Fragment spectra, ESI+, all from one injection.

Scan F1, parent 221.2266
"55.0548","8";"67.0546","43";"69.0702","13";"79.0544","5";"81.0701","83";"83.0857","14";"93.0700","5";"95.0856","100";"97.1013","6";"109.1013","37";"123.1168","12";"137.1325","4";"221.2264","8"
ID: The ion is C16H29+. Estimated probability 1.00. RT = 7.4 min.
Peaks:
55.0548: C4H7+
67.0546: C5H7+
69.0702: C5H9+
79.0544: C6H7+
81.0701: C6H9+
83.0857: C6H11+
93.0700: C7H9+
95.0856: C7H11+
97.1013: C7H13+
109.1013: C8H13+
123.1168: C9H15+
137.1325: C10H17+
221.2264: precursor

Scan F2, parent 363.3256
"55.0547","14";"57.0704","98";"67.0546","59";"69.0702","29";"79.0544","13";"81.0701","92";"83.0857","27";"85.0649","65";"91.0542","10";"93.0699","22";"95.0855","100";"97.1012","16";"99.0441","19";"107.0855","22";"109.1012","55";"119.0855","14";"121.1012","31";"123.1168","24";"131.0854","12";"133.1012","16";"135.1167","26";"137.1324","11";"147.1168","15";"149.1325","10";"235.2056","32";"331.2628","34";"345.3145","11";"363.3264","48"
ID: The ion is C24H43O2+. Estimated probability 1.00. RT = 7.0 min.
Peaks:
55.0547: C4H7+
57.0704: C4H9+
67.0546: C5H7+
69.0702: C5H9+
79.0544: C6H7+
81.0701: C6H9+
83.0857: C6H11+
85.0649: C5H9O+
91.0542: C7H7+
93.0699: C7H9+
95.0855: C7H11+
97.1012: C7H13+
99.0441: C5H7O2+
107.0855: C8H11+
109.1012: C8H13+
119.0855: C9H11+
123.1168: C9H15+
137.1324: C10H17+
149.1325: C11H17+
235.2056: C16H27O+
345.3145: C24H41O+
363.3264: precursor

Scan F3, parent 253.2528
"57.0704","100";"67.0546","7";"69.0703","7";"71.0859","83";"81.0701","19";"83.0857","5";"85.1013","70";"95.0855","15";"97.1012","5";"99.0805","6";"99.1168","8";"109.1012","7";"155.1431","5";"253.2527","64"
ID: Level 3: related to the [M+H-H2O]+ ion of stearic acid, CCCCCCCCCCCCCCCCCC(=O)O, with -CH2 (-14.0157 Da). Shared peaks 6, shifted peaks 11. That gives C17H33O+. The formula is firmer than the structure. RT = 7.1 min.
Peaks:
57.0704: C4H9+
67.0546: C5H7+
69.0703: C5H9+
71.0859: C5H11+
81.0701: C6H9+
83.0857: C6H11+
85.1013: C6H13+
95.0855: C7H11+
97.1012: C7H13+
99.0805: C6H11O+
99.1168: C7H15+
109.1012: C8H13+
253.2527: precursor

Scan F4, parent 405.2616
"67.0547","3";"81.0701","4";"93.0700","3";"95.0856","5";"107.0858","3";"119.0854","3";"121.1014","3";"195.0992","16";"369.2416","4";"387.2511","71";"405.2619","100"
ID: Likely formula C22H38O5 ([M+Na]+, ion C22H38NaO5+). Likely class: Fatty Acyls. Estimated probability 1.00. RT = 6.3 min.
Peaks:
67.0547: C5H7+
81.0701: C6H9+
93.0700: C7H9+
95.0856: C7H11+
107.0858: C8H11+
119.0854: C9H11+
195.0992: C9H16NaO3+
387.2511: C22H36NaO4+
405.2619: precursor
Possible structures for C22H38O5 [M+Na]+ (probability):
30% misoprostol, CCCCC(C)(O)CC=CC1C(O)CC(=O)C1CCCCCCC(=O)OC
9% CCCCC(C)(O)CC=CC1C(O)CC(=O)C1CCCCCCC(=O)CO
6% 14-F2-dihomo-IsoP, CCCCCC=CCC(O)C=CC1C(O)CC(O)C1CCCCCC(=O)O
5% CCCCCC1C(O)CC(O)C1C=CC(O)CC=CCCCCCC(=O)O
50% none of these

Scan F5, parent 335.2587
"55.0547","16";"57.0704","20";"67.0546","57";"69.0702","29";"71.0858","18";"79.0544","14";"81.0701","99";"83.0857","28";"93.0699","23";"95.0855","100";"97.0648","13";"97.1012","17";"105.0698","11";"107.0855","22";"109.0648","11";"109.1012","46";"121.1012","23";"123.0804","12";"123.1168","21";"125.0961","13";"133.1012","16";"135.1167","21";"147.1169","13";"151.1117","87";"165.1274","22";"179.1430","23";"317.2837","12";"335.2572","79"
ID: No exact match. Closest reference: FA 20:2;O ([M+H-H2O]+ 307.2632), shifted by +27.9949 (+CO). (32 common, 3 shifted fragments) Ion formula C21H35O3+. The scaffold is a hypothesis. RT = 7.4 min.
Peaks:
55.0547: C4H7+
57.0704: C4H9+
67.0546: C5H7+
69.0702: C5H9+
71.0858: C5H11+
79.0544: C6H7+
81.0701: C6H9+
83.0857: C6H11+
93.0699: C7H9+
95.0855: C7H11+
97.0648: C6H9O+
97.1012: C7H13+
105.0698: C8H9+
107.0855: C8H11+
109.0648: C7H9O+
109.1012: C8H13+
123.0804: C8H11O+
123.1168: C9H15+
125.0961: C8H13O+
151.1117: C10H15O+
165.1274: C11H17O+
179.1430: C12H19O+
335.2572: precursor

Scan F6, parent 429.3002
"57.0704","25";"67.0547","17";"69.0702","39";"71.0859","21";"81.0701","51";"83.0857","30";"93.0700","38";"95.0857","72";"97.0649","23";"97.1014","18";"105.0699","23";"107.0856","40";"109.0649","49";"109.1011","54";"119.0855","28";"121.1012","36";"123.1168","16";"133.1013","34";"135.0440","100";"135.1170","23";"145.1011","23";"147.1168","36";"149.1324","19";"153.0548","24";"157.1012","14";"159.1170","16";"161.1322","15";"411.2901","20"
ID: Unknown. RT = 7.1 min

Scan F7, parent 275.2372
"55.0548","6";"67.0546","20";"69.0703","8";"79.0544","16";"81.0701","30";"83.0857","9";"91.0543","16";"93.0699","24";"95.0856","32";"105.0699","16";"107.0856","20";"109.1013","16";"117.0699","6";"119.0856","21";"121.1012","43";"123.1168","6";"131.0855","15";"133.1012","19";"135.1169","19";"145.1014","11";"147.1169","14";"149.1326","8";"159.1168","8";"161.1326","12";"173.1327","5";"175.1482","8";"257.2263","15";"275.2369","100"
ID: The ion is C19H31O+. Estimated probability 1.00. RT = 7.4 min.
Peaks:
55.0548: C4H7+
67.0546: C5H7+
69.0703: C5H9+
79.0544: C6H7+
81.0701: C6H9+
83.0857: C6H11+
91.0543: C7H7+
93.0699: C7H9+
95.0856: C7H11+
105.0699: C8H9+
107.0856: C8H11+
109.1013: C8H13+
117.0699: C9H9+
119.0856: C9H11+
123.1168: C9H15+
149.1326: C11H17+
161.1326: C12H17+
173.1327: C13H17+
175.1482: C13H19+
257.2263: C19H29+
275.2369: precursor

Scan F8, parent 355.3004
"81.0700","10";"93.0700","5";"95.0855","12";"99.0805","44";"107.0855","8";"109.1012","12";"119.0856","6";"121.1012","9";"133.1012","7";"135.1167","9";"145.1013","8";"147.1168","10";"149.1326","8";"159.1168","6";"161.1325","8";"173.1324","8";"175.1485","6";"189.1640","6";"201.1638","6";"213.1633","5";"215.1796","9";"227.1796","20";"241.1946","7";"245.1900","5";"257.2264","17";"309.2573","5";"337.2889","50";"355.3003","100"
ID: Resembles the [M+H-2H2O]+ spectrum of Lithocholic acid (CC(CCC(=O)O)C1CCC2C3CCC4CC(O)CCC4(C)C3CCC12C, m/z 341.2839); the precursor differs by +CH2. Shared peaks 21, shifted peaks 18. That gives C25H39O+. Reads as one more CH2 (methylated form or homolog). The formula is firmer than the structure. RT = 7.4 min.
Peaks:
81.0700: C6H9+
93.0700: C7H9+
95.0855: C7H11+
99.0805: C6H11O+
107.0855: C8H11+
109.1012: C8H13+
119.0856: C9H11+
149.1326: C11H17+
161.1325: C12H17+
173.1324: C13H17+
175.1485: C13H19+
189.1640: C14H21+
201.1638: C15H21+
213.1633: C16H21+
215.1796: C16H23+
227.1796: C17H23+
241.1946: C18H25+
245.1900: C17H25O+
257.2264: C19H29+
337.2889: C25H37+
355.3003: precursor

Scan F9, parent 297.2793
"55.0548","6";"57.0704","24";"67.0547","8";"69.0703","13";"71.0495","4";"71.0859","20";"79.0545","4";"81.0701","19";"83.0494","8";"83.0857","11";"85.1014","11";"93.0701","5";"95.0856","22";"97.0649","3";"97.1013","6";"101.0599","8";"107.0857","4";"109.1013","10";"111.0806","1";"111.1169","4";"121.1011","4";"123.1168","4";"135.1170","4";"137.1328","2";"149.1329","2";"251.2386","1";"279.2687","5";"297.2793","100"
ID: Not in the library, but it fragments like FA 22:1 offset by -42.0470 = -C3H6. (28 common, 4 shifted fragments) So [M+H]+ of C19H36O2. Most simply C3H6 fewer (shorter chain), position undetermined. Treat the relationship as a lead only. RT = 7.3 min.
Peaks:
55.0548: C4H7+
57.0704: C4H9+
67.0547: C5H7+
69.0703: C5H9+
71.0495: C4H7O+
71.0859: C5H11+
79.0545: C6H7+
81.0701: C6H9+
83.0494: C5H7O+
83.0857: C6H11+
85.1014: C6H13+
93.0701: C7H9+
95.0856: C7H11+
97.0649: C6H9O+
97.1013: C7H13+
107.0857: C8H11+
109.1013: C8H13+
111.0806: C7H11O+
111.1169: C8H15+
123.1168: C9H15+
137.1328: C10H17+
149.1329: C11H17+
279.2687: C19H35O+
297.2793: precursor

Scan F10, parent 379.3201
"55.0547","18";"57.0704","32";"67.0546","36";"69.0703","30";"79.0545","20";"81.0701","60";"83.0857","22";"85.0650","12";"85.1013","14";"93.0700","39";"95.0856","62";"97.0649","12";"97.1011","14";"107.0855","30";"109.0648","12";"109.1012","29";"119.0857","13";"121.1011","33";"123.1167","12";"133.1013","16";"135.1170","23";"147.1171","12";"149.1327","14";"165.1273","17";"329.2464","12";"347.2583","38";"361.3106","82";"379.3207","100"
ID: The ion is C24H43O3+. Estimated probability 0.98. RT = 7.4 min.
Peaks:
55.0547: C4H7+
57.0704: C4H9+
67.0546: C5H7+
69.0703: C5H9+
79.0545: C6H7+
81.0701: C6H9+
83.0857: C6H11+
85.0650: C5H9O+
85.1013: C6H13+
93.0700: C7H9+
95.0856: C7H11+
97.0649: C6H9O+
97.1011: C7H13+
107.0855: C8H11+
109.0648: C7H9O+
109.1012: C8H13+
119.0857: C9H11+
123.1167: C9H15+
149.1327: C11H17+
165.1273: C11H17O+
361.3106: C24H41O2+
379.3207: precursor

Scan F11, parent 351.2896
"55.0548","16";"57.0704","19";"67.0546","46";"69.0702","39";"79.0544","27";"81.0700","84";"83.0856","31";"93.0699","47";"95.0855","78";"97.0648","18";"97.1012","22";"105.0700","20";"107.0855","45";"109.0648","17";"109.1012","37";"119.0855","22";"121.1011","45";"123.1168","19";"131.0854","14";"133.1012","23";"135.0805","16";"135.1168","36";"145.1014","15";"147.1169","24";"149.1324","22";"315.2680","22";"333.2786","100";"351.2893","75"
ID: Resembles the [M+H]+ spectrum of FA 18:2;O (m/z 297.2424); the precursor differs by +C4H6. 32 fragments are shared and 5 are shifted. That gives C22H38O3 ([M+H]+). The formula is firmer than the structure. RT = 6.4 min.
Peaks:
55.0548: C4H7+
57.0704: C4H9+
67.0546: C5H7+
69.0702: C5H9+
79.0544: C6H7+
81.0700: C6H9+
83.0856: C6H11+
93.0699: C7H9+
95.0855: C7H11+
97.0648: C6H9O+
97.1012: C7H13+
105.0700: C8H9+
107.0855: C8H11+
109.0648: C7H9O+
109.1012: C8H13+
119.0855: C9H11+
123.1168: C9H15+
135.0805: C9H11O+
149.1324: C11H17+
315.2680: C22H35O+
333.2786: C22H37O2+
351.2893: precursor

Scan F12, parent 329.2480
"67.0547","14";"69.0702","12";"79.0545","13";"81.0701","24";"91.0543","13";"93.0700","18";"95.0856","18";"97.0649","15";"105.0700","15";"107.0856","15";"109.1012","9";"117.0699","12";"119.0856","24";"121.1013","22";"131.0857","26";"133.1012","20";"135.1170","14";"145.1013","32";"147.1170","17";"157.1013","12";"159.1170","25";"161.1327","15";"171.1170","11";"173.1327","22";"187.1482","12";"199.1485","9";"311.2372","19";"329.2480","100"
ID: C22H32O2, seen as [M+H]+: FA 22:6. Double-bond position and branching are not determined. RT = 7.3 min.
Peaks:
67.0547: C5H7+
69.0702: C5H9+
79.0545: C6H7+
81.0701: C6H9+
91.0543: C7H7+
93.0700: C7H9+
95.0856: C7H11+
105.0700: C8H9+
107.0856: C8H11+
109.1012: C8H13+
117.0699: C9H9+
119.0856: C9H11+
157.1013: C12H13+
161.1327: C12H17+
171.1170: C13H15+
173.1327: C13H17+
187.1482: C14H19+
199.1485: C15H19+
311.2372: C22H31O+
329.2480: precursor

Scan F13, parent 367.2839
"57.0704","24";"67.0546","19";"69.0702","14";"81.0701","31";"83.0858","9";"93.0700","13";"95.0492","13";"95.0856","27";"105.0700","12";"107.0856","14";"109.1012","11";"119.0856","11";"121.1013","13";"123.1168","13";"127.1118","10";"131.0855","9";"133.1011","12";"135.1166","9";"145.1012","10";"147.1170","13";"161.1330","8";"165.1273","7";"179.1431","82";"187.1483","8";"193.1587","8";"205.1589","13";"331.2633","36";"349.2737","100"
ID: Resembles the [M+H-H2O]+ spectrum of FA 18:2;O3 (m/z 311.2217); the precursor differs by +C4H8. (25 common, 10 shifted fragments) That gives C22H39O4+. The scaffold is a hypothesis. RT = 7.0 min.
Peaks:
67.0546: C5H7+
69.0702: C5H9+
81.0701: C6H9+
83.0858: C6H11+
93.0700: C7H9+
95.0492: C6H7O+
95.0856: C7H11+
105.0700: C8H9+
107.0856: C8H11+
109.1012: C8H13+
119.0856: C9H11+
123.1168: C9H15+
161.1330: C12H17+
165.1273: C11H17O+
179.1431: C12H19O+
187.1483: C14H19+
193.1587: C13H21O+
205.1589: C14H21O+
331.2633: C22H35O2+
349.2737: C22H37O3+

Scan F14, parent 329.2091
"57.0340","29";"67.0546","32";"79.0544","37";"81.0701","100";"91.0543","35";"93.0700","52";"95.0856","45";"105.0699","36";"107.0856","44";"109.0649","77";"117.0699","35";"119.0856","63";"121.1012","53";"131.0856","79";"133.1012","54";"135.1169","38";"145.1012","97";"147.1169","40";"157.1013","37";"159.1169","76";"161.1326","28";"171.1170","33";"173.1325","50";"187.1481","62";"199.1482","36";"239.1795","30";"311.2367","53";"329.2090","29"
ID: Likely formula C19H30O3 ([M+Na]+, ion C19H30NaO3+). Estimated probability 0.71. RT = 7.1 min.
Peaks:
57.0340: C3H5O+
67.0546: C5H7+
79.0544: C6H7+
81.0701: C6H9+
91.0543: C7H7+
93.0700: C7H9+
95.0856: C7H11+
105.0699: C8H9+
107.0856: C8H11+
109.0649: C7H9O+
117.0699: C9H9+
119.0856: C9H11+
157.1013: C12H13+
161.1326: C12H17+
171.1170: C13H15+
173.1325: C13H17+
187.1481: C14H19+
199.1482: C15H19+
239.1795: C18H23+
329.2090: precursor
Possible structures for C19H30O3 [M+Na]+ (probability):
11% CC12CC(O)C3C(CCC4CC(O)CCC43C)C1CCC2=O
11% 3beta,7alpha-dihydroxy-5alpha-androstan-17-one, CC12CCC3C(C(O)CC4CC(O)CCC43C)C1CCC2=O
78% none of these

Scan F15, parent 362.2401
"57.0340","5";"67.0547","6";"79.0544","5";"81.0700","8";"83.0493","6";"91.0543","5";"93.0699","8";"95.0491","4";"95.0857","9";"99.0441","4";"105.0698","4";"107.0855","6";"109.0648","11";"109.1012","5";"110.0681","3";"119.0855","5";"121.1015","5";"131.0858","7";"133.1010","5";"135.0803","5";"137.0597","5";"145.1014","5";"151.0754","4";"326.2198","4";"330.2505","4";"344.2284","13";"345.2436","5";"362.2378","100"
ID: Formula C15H31N5O5 ([M+H]+), rings plus double bonds: 3. No structure assigned. RT = 6.4 min.
Peaks:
57.0340: C3H5O+
67.0547: C5H7+
79.0544: C6H7+
81.0700: C6H9+
83.0493: C5H7O+
91.0543: C7H7+
93.0699: C7H9+
95.0491: C6H7O+
95.0857: C7H11+
99.0441: C5H7O2+
105.0698: C8H9+
107.0855: C8H11+
109.0648: C7H9O+
109.1012: C8H13+
119.0855: C9H11+
135.0803: C9H11O+
137.0597: C8H9O2+
151.0754: C9H11O2+
326.2198: C15H28N5O3+
344.2284: C15H30N5O4+
362.2378: precursor

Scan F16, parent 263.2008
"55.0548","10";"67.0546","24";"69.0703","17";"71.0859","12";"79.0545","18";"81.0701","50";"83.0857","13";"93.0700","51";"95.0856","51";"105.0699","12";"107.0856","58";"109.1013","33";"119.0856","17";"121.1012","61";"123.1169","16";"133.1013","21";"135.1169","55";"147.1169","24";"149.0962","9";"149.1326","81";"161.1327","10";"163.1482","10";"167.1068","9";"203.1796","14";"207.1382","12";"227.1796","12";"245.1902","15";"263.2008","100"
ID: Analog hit: FA 18:3;O | [M+H-H2O]+ | delta -14.0157 | -CH2. 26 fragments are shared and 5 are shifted. Ion formula C17H27O2+. The link is tentative. RT = 6.8 min.
Peaks:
55.0548: C4H7+
67.0546: C5H7+
69.0703: C5H9+
79.0545: C6H7+
81.0701: C6H9+
83.0857: C6H11+
93.0700: C7H9+
95.0856: C7H11+
105.0699: C8H9+
107.0856: C8H11+
109.1013: C8H13+
119.0856: C9H11+
123.1169: C9H15+
149.1326: C11H17+
161.1327: C12H17+
163.1482: C12H19+
207.1382: C13H19O2+
227.1796: C17H23+
245.1902: C17H25O+
263.2008: precursor

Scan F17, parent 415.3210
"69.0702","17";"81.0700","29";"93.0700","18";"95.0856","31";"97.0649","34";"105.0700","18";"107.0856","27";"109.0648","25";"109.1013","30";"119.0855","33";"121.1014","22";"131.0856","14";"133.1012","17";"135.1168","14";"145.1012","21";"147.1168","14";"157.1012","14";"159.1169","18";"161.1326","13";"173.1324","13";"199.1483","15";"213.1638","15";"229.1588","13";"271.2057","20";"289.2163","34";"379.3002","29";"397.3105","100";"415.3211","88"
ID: Level 3: related to the [M+H-H2O]+ ion of cholestan-6-oxo-3,5-diol (LMST01010126), CC(C)CCCC(C)C1CCC2C3CC(=O)C4(O)CC(O)CCC4(C)C3CCC12C, with +O -H2 (+13.9793 Da). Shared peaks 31, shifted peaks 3. That gives C27H43O3+. Treat the relationship as a lead only. RT = 6.4 min.
Peaks:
69.0702: C5H9+
81.0700: C6H9+
93.0700: C7H9+
95.0856: C7H11+
97.0649: C6H9O+
105.0700: C8H9+
107.0856: C8H11+
109.0648: C7H9O+
109.1013: C8H13+
119.0855: C9H11+
157.1012: C12H13+
161.1326: C12H17+
173.1324: C13H17+
199.1483: C15H19+
213.1638: C16H21+
379.3002: C27H39O+
397.3105: C27H41O2+
415.3211: precursor

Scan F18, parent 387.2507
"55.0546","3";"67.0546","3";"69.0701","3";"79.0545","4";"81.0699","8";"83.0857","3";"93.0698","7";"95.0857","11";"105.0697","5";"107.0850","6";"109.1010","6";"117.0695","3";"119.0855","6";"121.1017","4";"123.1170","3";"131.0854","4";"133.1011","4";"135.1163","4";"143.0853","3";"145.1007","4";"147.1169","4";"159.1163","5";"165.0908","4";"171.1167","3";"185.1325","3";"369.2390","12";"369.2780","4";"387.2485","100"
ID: Likely formula C22H36O4 ([M+Na]+, ion C22H36NaO4+). Estimated probability 0.97. RT = 7.2 min.
Peaks:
55.0546: C4H7+
67.0546: C5H7+
69.0701: C5H9+
79.0545: C6H7+
81.0699: C6H9+
83.0857: C6H11+
93.0698: C7H9+
95.0857: C7H11+
105.0697: C8H9+
107.0850: C8H11+
109.1010: C8H13+
117.0695: C9H9+
119.0855: C9H11+
123.1170: C9H15+
143.0853: C11H11+
165.0908: C10H13O2+
171.1167: C13H15+
185.1325: C14H17+
369.2390: C22H34NaO3+
387.2485: precursor
Possible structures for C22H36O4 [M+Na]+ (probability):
18% Clinprost, CCCCCC(O)C=CC1C(O)CC2C=C(CCCCC(=O)OC)CC21
4% Ciprostene (calcium salt), CCCCCC(O)C=CC1C(O)CC2(C)CC(=CCCCC(=O)O)CC12
4% CCCCCC(O)C=CC1C(O)CC2C=C(CCCCC(=O)O)CCC21
74% none of these

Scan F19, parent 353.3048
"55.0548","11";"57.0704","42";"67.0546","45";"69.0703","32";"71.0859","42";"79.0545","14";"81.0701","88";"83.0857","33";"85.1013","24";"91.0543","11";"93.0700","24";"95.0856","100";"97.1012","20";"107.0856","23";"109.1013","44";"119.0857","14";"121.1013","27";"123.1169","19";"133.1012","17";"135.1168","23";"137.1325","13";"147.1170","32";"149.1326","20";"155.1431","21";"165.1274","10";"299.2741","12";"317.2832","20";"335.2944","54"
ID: Level 3: related to the [M+H-H2O]+ ion of 8-hydroxy-8-(3-octyloxiran-2-yl)octanoic acid, CCCCCCCCC1OC1C(O)CCCCCCC(=O)O, with +C4H8 (+56.0626 Da). 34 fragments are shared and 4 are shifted. Ion formula C22H41O3+. Likely change: C4H8 more (longer chain). RT = 7.2 min.
Peaks:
55.0548: C4H7+
57.0704: C4H9+
67.0546: C5H7+
69.0703: C5H9+
71.0859: C5H11+
79.0545: C6H7+
81.0701: C6H9+
83.0857: C6H11+
85.1013: C6H13+
93.0700: C7H9+
95.0856: C7H11+
97.1012: C7H13+
107.0856: C8H11+
109.1013: C8H13+
119.0857: C9H11+
123.1169: C9H15+
137.1325: C10H17+
149.1326: C11H17+
155.1431: C10H19O+
165.1274: C11H17O+
299.2741: C22H35+
317.2832: C22H37O+
335.2944: C22H39O2+

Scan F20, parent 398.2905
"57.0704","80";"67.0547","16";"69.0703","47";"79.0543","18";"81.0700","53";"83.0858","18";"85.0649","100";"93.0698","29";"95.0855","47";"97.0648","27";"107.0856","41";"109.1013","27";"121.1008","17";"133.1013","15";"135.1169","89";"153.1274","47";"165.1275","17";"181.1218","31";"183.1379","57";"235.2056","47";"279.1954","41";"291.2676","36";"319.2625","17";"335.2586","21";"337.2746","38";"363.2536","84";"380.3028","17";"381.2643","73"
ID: The ion is C22H40NO5+. Estimated probability 0.97. RT = 7.1 min.
Peaks:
57.0704: C4H9+
67.0547: C5H7+
69.0703: C5H9+
79.0543: C6H7+
81.0700: C6H9+
83.0858: C6H11+
85.0649: C5H9O+
93.0698: C7H9+
95.0855: C7H11+
97.0648: C6H9O+
107.0856: C8H11+
109.1013: C8H13+
153.1274: C10H17O+
165.1275: C11H17O+
181.1218: C11H17O2+
183.1379: C11H19O2+
235.2056: C16H27O+
279.1954: C17H27O3+
291.2676: C20H35O+
319.2625: C21H35O2+
335.2586: C21H35O3+
337.2746: C21H37O3+
363.2536: C22H35O4+
381.2643: C22H37O5+

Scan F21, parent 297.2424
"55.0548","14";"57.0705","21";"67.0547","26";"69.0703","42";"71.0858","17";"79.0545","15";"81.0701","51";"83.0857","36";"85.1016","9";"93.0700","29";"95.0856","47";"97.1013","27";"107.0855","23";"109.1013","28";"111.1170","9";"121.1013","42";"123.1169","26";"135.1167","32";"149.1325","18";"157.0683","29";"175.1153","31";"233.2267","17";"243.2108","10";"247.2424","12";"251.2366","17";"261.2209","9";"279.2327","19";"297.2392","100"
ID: [M+H]+ of C18H32O3. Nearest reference: FA 18:2;O; the fit is partial. Compound class: fatty acid. RT = 7.2 min.
Peaks:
55.0548: C4H7+
57.0705: C4H9+
67.0547: C5H7+
69.0703: C5H9+
71.0858: C5H11+
79.0545: C6H7+
81.0701: C6H9+
83.0857: C6H11+
85.1016: C6H13+
93.0700: C7H9+
95.0856: C7H11+
97.1013: C7H13+
107.0855: C8H11+
109.1013: C8H13+
111.1170: C8H15+
123.1169: C9H15+
149.1325: C11H17+
243.2108: C18H27+
261.2209: C18H29O+
279.2327: C18H31O2+
297.2392: precursor

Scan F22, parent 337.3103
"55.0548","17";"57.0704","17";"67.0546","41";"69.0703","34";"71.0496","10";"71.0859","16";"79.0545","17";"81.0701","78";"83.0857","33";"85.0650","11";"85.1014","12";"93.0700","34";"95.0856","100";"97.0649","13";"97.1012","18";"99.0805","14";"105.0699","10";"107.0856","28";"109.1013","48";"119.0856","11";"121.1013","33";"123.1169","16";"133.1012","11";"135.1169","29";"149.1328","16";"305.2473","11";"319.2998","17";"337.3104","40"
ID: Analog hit: FA 18:1 | [M+H]+ | delta +54.0470 | +C4H6. 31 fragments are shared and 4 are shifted. Ion C22H41O2+, neutral C22H40O2. The formula is firmer than the structure. RT = 6.9 min.
Peaks:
55.0548: C4H7+
57.0704: C4H9+
67.0546: C5H7+
69.0703: C5H9+
71.0496: C4H7O+
71.0859: C5H11+
79.0545: C6H7+
81.0701: C6H9+
83.0857: C6H11+
85.0650: C5H9O+
85.1014: C6H13+
93.0700: C7H9+
95.0856: C7H11+
97.0649: C6H9O+
97.1012: C7H13+
99.0805: C6H11O+
107.0856: C8H11+
109.1013: C8H13+
119.0856: C9H11+
123.1169: C9H15+
149.1328: C11H17+
319.2998: C22H39O+
337.3104: precursor

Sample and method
Source given for the study: environmental samples
Acquired on: Q Exactive
Method: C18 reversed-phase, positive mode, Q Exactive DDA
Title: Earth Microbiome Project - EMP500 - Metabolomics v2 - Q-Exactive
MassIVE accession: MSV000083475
